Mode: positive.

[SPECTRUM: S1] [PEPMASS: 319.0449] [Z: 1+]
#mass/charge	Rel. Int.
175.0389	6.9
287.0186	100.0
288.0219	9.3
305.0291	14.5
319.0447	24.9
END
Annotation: Composition C15H11O8+; not identified further. Confidence 1.00. Eluted at 275 s.
Peak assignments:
- 319.0447 precursor
- 305.0291 C14H9O8+ (CH2 lost)
- 175.0389 C10H7O3+ (C5H4O5 lost)

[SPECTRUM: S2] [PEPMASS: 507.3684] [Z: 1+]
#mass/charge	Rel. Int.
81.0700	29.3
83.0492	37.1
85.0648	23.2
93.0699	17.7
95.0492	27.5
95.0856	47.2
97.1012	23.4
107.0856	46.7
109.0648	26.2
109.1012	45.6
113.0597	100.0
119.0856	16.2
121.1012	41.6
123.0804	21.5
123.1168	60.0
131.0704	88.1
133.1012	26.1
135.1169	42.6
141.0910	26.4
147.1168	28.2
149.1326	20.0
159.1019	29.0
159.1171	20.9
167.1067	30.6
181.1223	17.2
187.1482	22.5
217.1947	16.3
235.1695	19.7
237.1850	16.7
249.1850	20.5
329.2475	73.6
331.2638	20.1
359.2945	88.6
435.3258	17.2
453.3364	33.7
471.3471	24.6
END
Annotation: Composition C30H51O6+; not identified further. Confidence 0.96. Eluted at 279 s.
Peak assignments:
- 471.3471 C30H47O4+ (2 H2O lost)
- 453.3364 C30H45O3+ (3 H2O lost)
- 435.3258 C30H43O2+ (H8O4 lost)
- 359.2945 C24H39O2+ (C6H12O4 lost)
- 331.2638 C22H35O2+ (C8H16O4 lost)
- 329.2475 C22H33O2+ (C8H18O4 lost)
- 249.1850 C16H25O2+
- 237.1850 C15H25O2+
- 235.1695 C15H23O2+
- 217.1947 C16H25+
- 187.1482 C14H19+
- 181.1223 C11H17O2+
- 167.1067 C10H15O2+
- 159.1171 C12H15+
- 159.1019 C8H15O3+
- 149.1326 C11H17+
- 147.1168 C11H15+
- 141.0910 C8H13O2+
- 135.1169 C10H15+
- 133.1012 C10H13+
- 131.0704 C6H11O3+
- 123.1168 C9H15+
- 123.0804 C8H11O+
- 121.1012 C9H13+
- 119.0856 C9H11+
- 113.0597 C6H9O2+
- 109.1012 C8H13+
- 109.0648 C7H9O+
- 107.0856 C8H11+
- 97.1012 C7H13+
- 95.0856 C7H11+
- 95.0492 C6H7O+
- 93.0699 C7H9+
- 85.0648 C5H9O+
- 83.0492 C5H7O+
- 81.0700 C6H9+

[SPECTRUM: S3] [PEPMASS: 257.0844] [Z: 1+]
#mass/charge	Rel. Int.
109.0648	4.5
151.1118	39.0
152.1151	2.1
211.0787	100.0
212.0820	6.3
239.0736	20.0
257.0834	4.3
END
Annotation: Likely formula C12H16O4S ([M+H]+, ion C12H17O4S+). Confidence 0.94. Eluted at 278 s.
Peak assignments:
- 257.0834 precursor
- 239.0736 C12H15O3S+ (H2O lost)
- 211.0787 C11H15O2S+ (CH2O2 lost)
- 151.1118 C10H15O+ (C2H2O3S lost)
- 109.0648 C7H9O+ (C5H8O3S lost)

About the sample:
Sample origin: Alternaria
MS platform: Q Exactive
Method: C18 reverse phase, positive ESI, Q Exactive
Extract: ethyl acetate
Material: fungal culture extract
Time: 3 weeks
Data set: Chemical and Genetic Fungal Diversity
